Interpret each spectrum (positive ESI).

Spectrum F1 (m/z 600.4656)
mz 97.0999, intensity 0.06, ann C7H13+
mz 99.1152, intensity 0.15, ann C7H15+
mz 113.1306, intensity 0.14, ann C8H17+
mz 117.0894, intensity 0.15, ann C6H13O2+
mz 127.1466, intensity 0.08, ann C9H19+
mz 131.0701, intensity 0.04
mz 133.0845, intensity 1.00, ann C6H13O3+
mz 134.0877, intensity 0.10
mz 161.1177, intensity 0.04
mz 169.1948, intensity 0.13, ann C12H25+
mz 177.1124, intensity 0.50
mz 178.1153, intensity 0.06
mz 213.2192, intensity 0.08, ann C14H29O+
mz 221.1382, intensity 0.13
mz 257.2469, intensity 0.19, ann C16H33O2+
mz 258.2505, intensity 0.02
mz 265.1641, intensity 0.06, ann C12H25O6+
mz 301.2746, intensity 0.11
mz 309.1911, intensity 0.05
mz 327.2010, intensity 0.04
mz 353.2177, intensity 0.02
mz 415.2513, intensity 0.11, ann C18H39O10+ (loss of C12H27N)
mz 495.3907, intensity 0.02
mz 583.4412, intensity 0.43, ann C30H63O10+ (loss of NH3)
mz 584.4457, intensity 0.13
mz 585.4421, intensity 0.02
mz 600.4686, intensity 0.38, ann precursor
Identity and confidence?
Composition C30H66NO10+; not identified further. Likely class: Organooxygen compounds. (p = 1.00). tR 689 s.

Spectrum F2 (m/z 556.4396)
mz 97.0974, intensity 0.05
mz 99.1150, intensity 0.15, ann C7H15+
mz 107.9643, intensity 0.06
mz 113.1306, intensity 0.08, ann C8H17+
mz 117.0891, intensity 0.12, ann C6H13O2+
mz 127.1457, intensity 0.03
mz 133.0847, intensity 1.00, ann C6H13O3+
mz 134.0898, intensity 0.07
mz 135.0999, intensity 0.03
mz 141.1143, intensity 0.05
mz 158.9661, intensity 0.05
mz 169.1954, intensity 0.10, ann C12H25+
mz 170.1940, intensity 0.03
mz 177.1125, intensity 0.51
mz 178.1149, intensity 0.06
mz 184.8862, intensity 0.03
mz 195.1232, intensity 0.03
mz 204.9059, intensity 0.03
mz 213.2198, intensity 0.17, ann C14H29O+
mz 221.1399, intensity 0.13
mz 222.1410, intensity 0.04
mz 257.2459, intensity 0.20, ann C16H33O2+
mz 258.2506, intensity 0.05
mz 283.1720, intensity 0.04
mz 301.2741, intensity 0.10
mz 371.2275, intensity 0.22, ann C16H35O9+ (loss of C12H27N)
mz 372.2252, intensity 0.03
mz 373.2304, intensity 0.03
mz 425.2055, intensity 0.04
mz 451.3564, intensity 0.03
mz 501.2782, intensity 0.03
mz 539.4151, intensity 0.58, ann C28H59O9+ (loss of NH3)
mz 539.4610, intensity 0.03
mz 540.4169, intensity 0.14
mz 541.4205, intensity 0.05
mz 556.4430, intensity 0.35, ann precursor
Annotation?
Composition C28H62NO9+; not identified further. Likely class: Organooxygen compounds. (p = 0.98). tR 693 s.

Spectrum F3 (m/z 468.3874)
mz 97.0989, intensity 0.05, ann C7H13+
mz 99.1143, intensity 0.05, ann C7H15+
mz 107.9635, intensity 0.05
mz 109.0994, intensity 0.03
mz 111.1149, intensity 0.04
mz 113.1311, intensity 0.09, ann C8H17+
mz 117.0893, intensity 0.05, ann C6H13O2+
mz 125.1304, intensity 0.02
mz 127.1456, intensity 0.06, ann C9H19+
mz 129.9866, intensity 0.07
mz 133.0843, intensity 1.00
mz 134.0893, intensity 0.02
mz 157.0831, intensity 0.07, ann C8H13O3+
mz 169.1943, intensity 0.15, ann C12H25+
mz 177.1126, intensity 0.52
mz 178.1131, intensity 0.05
mz 183.1472, intensity 0.02
mz 195.1236, intensity 0.10
mz 197.9777, intensity 0.03
mz 213.2197, intensity 0.12, ann C14H29O+
mz 221.1365, intensity 0.09
mz 239.1490, intensity 0.07
mz 257.2454, intensity 0.17, ann C16H33O2+
mz 265.1656, intensity 0.03
mz 267.8136, intensity 0.02
mz 272.9455, intensity 0.03
mz 283.1744, intensity 0.33, ann C12H27O7+ (loss of C12H27N)
mz 283.2092, intensity 0.03
mz 284.1783, intensity 0.09
mz 301.2738, intensity 0.07
mz 407.3371, intensity 0.02
mz 427.2247, intensity 0.03
mz 451.3625, intensity 0.55, ann C24H51O7+ (loss of NH3)
mz 452.3696, intensity 0.19
mz 453.3661, intensity 0.02
mz 468.3873, intensity 0.02, ann precursor
What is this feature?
Composition C24H54NO7+; not identified further. (p = 1.00). tR 694 s.

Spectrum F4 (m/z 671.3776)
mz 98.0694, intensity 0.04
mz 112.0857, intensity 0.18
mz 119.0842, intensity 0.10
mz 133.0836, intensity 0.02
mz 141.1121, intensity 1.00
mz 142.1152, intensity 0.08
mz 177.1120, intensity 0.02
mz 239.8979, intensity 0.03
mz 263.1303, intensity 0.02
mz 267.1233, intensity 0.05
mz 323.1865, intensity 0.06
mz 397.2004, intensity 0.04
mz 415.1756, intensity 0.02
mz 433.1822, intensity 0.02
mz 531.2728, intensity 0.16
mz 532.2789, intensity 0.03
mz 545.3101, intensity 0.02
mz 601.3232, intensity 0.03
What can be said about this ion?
Unknown. tR 751 s.

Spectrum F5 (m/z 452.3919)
mz 97.0987, intensity 0.05, ann C7H13+
mz 107.9656, intensity 0.06
mz 117.0895, intensity 0.16, ann C6H13O2+
mz 121.1003, intensity 0.06, ann C9H13+
mz 125.0995, intensity 0.04
mz 125.1313, intensity 0.05, ann C9H17+
mz 127.1081, intensity 0.05
mz 128.9490, intensity 0.07
mz 129.9865, intensity 0.08
mz 133.0843, intensity 1.00
mz 134.0881, intensity 0.12
mz 135.0882, intensity 0.05
mz 139.1443, intensity 0.05
mz 151.0162, intensity 0.06
mz 151.0982, intensity 0.09
mz 177.1109, intensity 0.31
mz 178.0162, intensity 0.04
mz 182.9653, intensity 0.05
mz 184.8900, intensity 0.05
mz 185.1314, intensity 0.05, ann C14H17+
mz 195.1245, intensity 0.05
mz 197.2259, intensity 0.07, ann C14H29+
mz 226.9509, intensity 0.07
mz 239.1497, intensity 0.36
mz 239.1853, intensity 0.04
mz 241.2524, intensity 0.05, ann C16H33O+
mz 285.2771, intensity 0.21
mz 301.0721, intensity 0.05
mz 329.3107, intensity 0.06
mz 345.1067, intensity 0.05
mz 353.2698, intensity 0.05
mz 435.3685, intensity 0.32, ann C24H51O6+ (loss of NH3)
mz 435.9075, intensity 0.05
mz 436.3728, intensity 0.04
mz 449.2002, intensity 0.09
mz 450.2023, intensity 0.04
Best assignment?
C24H54NO6+; most likely C24H50O6 as [M+NH4]+. No structure assigned. Likely class: Organooxygen compounds. (p = 0.94). tR 768 s.
Ranked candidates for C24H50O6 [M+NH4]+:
  CCCCCCCCCCCCCCOCCOCCOCCOCCOCCO: 53%
  none of these: 47%

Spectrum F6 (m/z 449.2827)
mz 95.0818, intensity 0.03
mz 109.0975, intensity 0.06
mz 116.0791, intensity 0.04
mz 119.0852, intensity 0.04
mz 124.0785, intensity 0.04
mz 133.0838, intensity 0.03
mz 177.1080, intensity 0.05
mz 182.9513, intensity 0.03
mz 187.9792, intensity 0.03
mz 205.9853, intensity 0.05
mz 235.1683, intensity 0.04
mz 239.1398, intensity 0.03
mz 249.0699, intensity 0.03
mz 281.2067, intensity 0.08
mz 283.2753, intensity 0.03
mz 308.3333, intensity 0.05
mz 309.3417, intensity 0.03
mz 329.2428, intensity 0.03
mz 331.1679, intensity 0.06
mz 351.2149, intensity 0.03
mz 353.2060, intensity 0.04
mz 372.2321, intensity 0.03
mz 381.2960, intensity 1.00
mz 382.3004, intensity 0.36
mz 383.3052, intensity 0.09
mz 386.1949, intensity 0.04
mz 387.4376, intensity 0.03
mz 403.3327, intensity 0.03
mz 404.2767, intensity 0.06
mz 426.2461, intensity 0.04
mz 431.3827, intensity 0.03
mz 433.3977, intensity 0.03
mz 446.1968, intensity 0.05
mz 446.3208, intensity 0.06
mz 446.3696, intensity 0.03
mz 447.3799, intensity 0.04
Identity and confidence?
Unknown. tR 818 s.

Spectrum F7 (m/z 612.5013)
mz 97.0999, intensity 0.09, ann C7H13+
mz 99.1152, intensity 0.09, ann C7H15+
mz 100.1183, intensity 0.03
mz 111.1160, intensity 0.02
mz 113.1310, intensity 0.10, ann C8H17+
mz 117.0897, intensity 0.11, ann C6H13O2+
mz 119.0836, intensity 0.03
mz 125.1325, intensity 0.03
mz 127.1456, intensity 0.05, ann C9H19+
mz 131.0701, intensity 0.03
mz 133.0852, intensity 1.00
mz 134.0874, intensity 0.09
mz 141.1636, intensity 0.04, ann C10H21+
mz 155.1793, intensity 0.06, ann C11H23+
mz 169.1953, intensity 0.02
mz 177.1120, intensity 0.47
mz 221.1375, intensity 0.11
mz 225.2603, intensity 0.05
mz 226.9505, intensity 0.05
mz 239.1509, intensity 0.03
mz 265.1652, intensity 0.09
mz 265.9616, intensity 0.04
mz 269.2838, intensity 0.06, ann C18H37O+
mz 283.2627, intensity 0.03
mz 313.2743, intensity 0.03
mz 313.3084, intensity 0.11, ann C20H41O2+
mz 315.3221, intensity 0.03
mz 341.3054, intensity 0.04
mz 357.3354, intensity 0.09
mz 371.2262, intensity 0.19, ann C16H35O9+
mz 580.5381, intensity 0.03
mz 595.4747, intensity 0.45, ann C32H67O9+ (loss of NH3)
mz 596.4786, intensity 0.10
mz 610.4623, intensity 0.03
mz 610.5807, intensity 0.03
mz 612.5029, intensity 0.27, ann precursor
What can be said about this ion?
C32H70NO9+; most likely C32H66O9 as [M+NH4]+. No structure assigned. (p = 0.95). tR 827 s.
Ranked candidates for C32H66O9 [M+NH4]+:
  CCCCCCCCCCCCCCCCOCCOCCOCCOCCOCCOCCOCCOCCO: 48%
  none of these: 52%

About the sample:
Listed for the study as a whole: Xenorhabdus, Photorhabdus
Instrument: impact
Study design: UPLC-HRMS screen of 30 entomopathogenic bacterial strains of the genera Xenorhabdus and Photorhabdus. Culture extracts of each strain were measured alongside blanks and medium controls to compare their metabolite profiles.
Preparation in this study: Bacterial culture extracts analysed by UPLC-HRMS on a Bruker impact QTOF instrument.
Dataset: Xenorhabdus Photorhabdus GoetheUni
Keywords: Xenorhabdus, Photorhabus
